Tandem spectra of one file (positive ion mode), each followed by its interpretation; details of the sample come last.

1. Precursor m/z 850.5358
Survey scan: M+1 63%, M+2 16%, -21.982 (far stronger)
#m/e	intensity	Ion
667.4694	999
146.9816	664	C2H5NaO4P+
791.4606	178	C45H69NaO8P+
850.5330	104	C48H78NNaO8P+ precursor
668.4744	86
645.4941	83
184.0735	80
667.3241	40
361.2740	31
367.6557	25
682.3806	24
501.9900	23
421.7807	23
119.0863	23
307.0710	20
ID: C48H78NNaO8P+; most likely C48H78NO8P as [M+Na]+. No structure assigned. (p = 0.97). Elutes at 433 s. Collision energy 30.

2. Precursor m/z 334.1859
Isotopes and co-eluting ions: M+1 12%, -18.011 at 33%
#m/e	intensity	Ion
97.0644	999	C6H9O+
101.0595	973	C5H9O2+
113.0594	779	C6H9O2+
131.0697	536	C6H11O3+
115.0755	426	C6H11O2+
91.9758	366
169.0872	342
240.8136	341
ID: Composition C15H28NO7+; not identified further. (p = 0.97). Elutes at 433 s. Collision energy 30.

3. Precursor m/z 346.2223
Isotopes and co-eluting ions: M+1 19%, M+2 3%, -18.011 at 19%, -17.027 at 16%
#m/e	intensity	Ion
113.0593	999	C6H9O2+
60.0807	934	C3H10N+
109.0654	752	C7H9O+
111.1146	744
ID: Composition C17H32NO6+; not identified further. (p = 0.91). Elutes at 433 s. Collision energy 30.

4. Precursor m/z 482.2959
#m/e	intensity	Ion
133.0858	999	C6H13O3+
89.0600	714	C4H9O2+
283.1752	481	C12H27O7+
88.1119	350	C5H14N+
57.9479	335
224.8705	330
62.0429	306
ID: Composition C22H44NO10+; not identified further. (p = 0.97). Elutes at 434 s. Collision energy 30.

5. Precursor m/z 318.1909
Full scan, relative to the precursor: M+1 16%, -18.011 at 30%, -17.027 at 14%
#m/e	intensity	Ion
97.0648	999	C6H9O+
99.0440	950	C5H7O2+
113.0596	517	C6H9O2+
115.0756	513	C6H11O2+
101.0596	404	C5H9O2+
261.9120	284
ID: C15H28NO6+; most likely C15H24O6 as [M+NH4]+. No structure assigned. (p = 0.87). Elutes at 435 s. Collision energy 30.

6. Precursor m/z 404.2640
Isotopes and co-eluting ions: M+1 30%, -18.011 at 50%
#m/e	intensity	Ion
88.1118	999	C5H14N+
102.1273	395	C6H16N+
59.0604	235
113.0592	189	C6H9O2+
ID: Composition C20H38NO7+; not identified further. This ion alone may not settle the call. (p = 0.91). Elutes at 435 s. Collision energy 30.

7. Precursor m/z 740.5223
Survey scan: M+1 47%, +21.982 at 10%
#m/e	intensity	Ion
184.0731	999	C5H15NO4P+
86.0963	23
184.0947	21
124.9994	18
671.5364	12
169.8867	10
403.0662	10
ID: Composition C41H75NO8P+; not identified further. Likely class: Glycerophospholipids. (p = 1.00). Elutes at 435 s. Collision energy 30.

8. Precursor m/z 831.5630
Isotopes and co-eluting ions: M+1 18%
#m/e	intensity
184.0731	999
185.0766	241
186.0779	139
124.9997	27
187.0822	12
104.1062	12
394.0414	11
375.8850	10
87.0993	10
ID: No confident match or formula. Elutes at 435 s. Collision energy 30.

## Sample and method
Source: Caenorhabditis elegans
Acquired on: Thermo Orbitrap ID-X Tribrid
Study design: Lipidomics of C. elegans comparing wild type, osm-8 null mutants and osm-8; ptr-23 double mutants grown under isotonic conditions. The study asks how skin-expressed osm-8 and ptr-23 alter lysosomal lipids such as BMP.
Run details: time: day 1 adult; material: whole worms (day 1 adults); method: positive mode lipidomics, C18; medium: NGM plates with OP50, 51 mM NaCl; genotype: osm-8(dr170) mutant
Data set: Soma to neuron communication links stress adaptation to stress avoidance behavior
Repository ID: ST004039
